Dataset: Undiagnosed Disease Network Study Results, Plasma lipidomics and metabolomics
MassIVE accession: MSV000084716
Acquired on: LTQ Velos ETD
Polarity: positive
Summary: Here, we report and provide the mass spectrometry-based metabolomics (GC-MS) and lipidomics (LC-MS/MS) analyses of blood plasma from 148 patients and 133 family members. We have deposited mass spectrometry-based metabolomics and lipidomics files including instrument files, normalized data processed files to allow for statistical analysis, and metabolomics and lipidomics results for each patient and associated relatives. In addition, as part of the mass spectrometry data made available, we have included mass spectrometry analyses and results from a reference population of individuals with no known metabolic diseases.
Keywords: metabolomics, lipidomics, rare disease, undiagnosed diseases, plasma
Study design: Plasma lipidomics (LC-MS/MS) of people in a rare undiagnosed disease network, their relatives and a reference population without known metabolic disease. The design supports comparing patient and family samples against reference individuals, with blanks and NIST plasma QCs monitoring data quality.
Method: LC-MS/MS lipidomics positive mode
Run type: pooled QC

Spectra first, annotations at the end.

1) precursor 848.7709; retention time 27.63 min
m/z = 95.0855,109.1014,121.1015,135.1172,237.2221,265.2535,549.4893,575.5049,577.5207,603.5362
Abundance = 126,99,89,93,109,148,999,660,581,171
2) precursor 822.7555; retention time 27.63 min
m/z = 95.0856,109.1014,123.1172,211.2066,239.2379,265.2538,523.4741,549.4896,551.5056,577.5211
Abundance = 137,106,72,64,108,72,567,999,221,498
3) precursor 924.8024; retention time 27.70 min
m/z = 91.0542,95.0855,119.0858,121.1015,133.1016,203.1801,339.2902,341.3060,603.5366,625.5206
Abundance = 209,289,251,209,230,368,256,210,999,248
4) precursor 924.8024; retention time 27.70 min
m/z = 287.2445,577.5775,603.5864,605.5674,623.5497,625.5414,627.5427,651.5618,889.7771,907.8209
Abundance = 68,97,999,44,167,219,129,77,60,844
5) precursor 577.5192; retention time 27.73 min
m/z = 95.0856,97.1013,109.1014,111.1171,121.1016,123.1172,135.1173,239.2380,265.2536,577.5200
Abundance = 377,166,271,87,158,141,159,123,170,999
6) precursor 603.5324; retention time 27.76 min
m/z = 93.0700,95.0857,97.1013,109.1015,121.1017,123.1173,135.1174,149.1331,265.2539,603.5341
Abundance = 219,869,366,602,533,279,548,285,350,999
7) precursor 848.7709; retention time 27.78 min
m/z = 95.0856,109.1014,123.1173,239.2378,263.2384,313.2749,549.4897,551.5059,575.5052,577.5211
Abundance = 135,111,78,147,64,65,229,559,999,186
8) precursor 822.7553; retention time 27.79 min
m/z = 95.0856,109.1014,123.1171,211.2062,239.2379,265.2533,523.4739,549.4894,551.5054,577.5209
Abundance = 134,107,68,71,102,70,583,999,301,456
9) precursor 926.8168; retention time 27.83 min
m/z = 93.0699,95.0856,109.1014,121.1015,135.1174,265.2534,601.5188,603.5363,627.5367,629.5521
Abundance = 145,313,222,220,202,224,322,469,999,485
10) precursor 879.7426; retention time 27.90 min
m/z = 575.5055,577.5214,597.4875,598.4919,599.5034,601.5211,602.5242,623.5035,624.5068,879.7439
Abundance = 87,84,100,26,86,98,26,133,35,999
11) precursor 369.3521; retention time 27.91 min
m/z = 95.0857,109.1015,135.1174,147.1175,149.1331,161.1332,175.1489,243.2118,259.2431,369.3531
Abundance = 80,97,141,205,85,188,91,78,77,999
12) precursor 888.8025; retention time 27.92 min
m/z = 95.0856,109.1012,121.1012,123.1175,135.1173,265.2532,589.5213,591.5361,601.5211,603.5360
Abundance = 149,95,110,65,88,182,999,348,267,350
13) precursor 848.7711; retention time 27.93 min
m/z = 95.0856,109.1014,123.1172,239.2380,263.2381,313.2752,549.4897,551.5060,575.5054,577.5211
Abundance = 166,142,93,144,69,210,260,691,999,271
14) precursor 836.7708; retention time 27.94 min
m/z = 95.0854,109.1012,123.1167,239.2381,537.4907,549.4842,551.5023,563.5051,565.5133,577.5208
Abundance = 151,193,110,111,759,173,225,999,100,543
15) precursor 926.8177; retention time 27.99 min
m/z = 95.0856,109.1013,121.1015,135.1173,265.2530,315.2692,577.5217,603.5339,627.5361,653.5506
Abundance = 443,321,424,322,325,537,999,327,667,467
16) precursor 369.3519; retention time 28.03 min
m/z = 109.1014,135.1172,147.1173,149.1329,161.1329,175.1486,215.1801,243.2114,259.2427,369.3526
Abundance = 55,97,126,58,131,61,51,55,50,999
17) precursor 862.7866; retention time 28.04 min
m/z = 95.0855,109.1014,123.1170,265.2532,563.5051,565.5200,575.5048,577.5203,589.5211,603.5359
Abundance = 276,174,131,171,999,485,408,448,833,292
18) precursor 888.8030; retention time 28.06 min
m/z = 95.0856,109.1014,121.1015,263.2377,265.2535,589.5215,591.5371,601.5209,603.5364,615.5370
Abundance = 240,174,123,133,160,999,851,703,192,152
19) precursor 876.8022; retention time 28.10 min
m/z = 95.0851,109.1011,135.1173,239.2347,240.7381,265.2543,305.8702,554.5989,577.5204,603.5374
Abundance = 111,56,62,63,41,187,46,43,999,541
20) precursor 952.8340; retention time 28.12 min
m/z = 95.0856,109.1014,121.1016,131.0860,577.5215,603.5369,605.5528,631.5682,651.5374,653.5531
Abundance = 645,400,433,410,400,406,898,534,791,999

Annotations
1 (848.7709): triacylglycerol; TG 50:2; C53H98O6; [M+NH4]+. Only the total of carbons and double bonds is known.
2 (822.7555): Lipid: TG 48:1 (C51H96O6, [M+NH4]+).
3 (924.8024): Lipid: TG 56:6 (C59H102O6, [M+NH4]+). Sum composition; the individual chains are not resolved.
4 (924.8024): C59H106NO6+; most likely C59H102O6 as [M+NH4]+. No structure assigned. Class: Glycerolipids.
5 (577.5192): Ion formula C37H69O4+; adduct and structure open. Class: Glycerolipids.
6 (603.5324): Ion formula C39H71O4+; adduct and structure open. Class: Glycerolipids.
7 (848.7709): Level 3: TG 50:2 | C53H98O6 | [M+NH4]+. Only the total of carbons and double bonds is known.
8 (822.7553): triacylglycerol; TG 48:1; C51H96O6; [M+NH4]+. Sum composition; the individual chains are not resolved.
9 (926.8168): Lipid: TG 56:5 (C59H104O6, [M+NH4]+).
10 (879.7426): C55H100NaO6+; most likely C55H100O6 as [M+Na]+. No structure assigned. Class: Glycerolipids.
11 (369.3521): Ion formula C27H45+; adduct and structure open. Class: Steroids and steroid derivatives.
12 (888.8025): Level 3: TG 53:3 | C56H102O6 | [M+NH4]+.
13 (848.7711): [M+NH4]+ of TG 50:2, C53H98O6 (rule-based lipid annotation). Only the total of carbons and double bonds is known.
14 (836.7708): Level 3: TG 49:1 | C52H98O6 | [M+NH4]+. Only the total of carbons and double bonds is known.
15 (926.8177): [M+NH4]+ of TG 56:5, C59H104O6 (rule-based lipid annotation). Sum composition; the individual chains are not resolved.
16 (369.3519): Ion formula C27H45+; adduct and structure open. Class: Steroids and steroid derivatives.
17 (862.7866): triacylglycerol; TG 51:2; C54H100O6; [M+NH4]+. Sum composition; the individual chains are not resolved.
18 (888.8030): Lipid: TG 53:3 (C56H102O6, [M+NH4]+). Only the total of carbons and double bonds is known.
19 (876.8022): [M+NH4]+ of TG 52:2, C55H102O6 (rule-based lipid annotation).
20 (952.8340): Ion formula C61H110NO6+; adduct and structure open. Class: Glycerolipids.
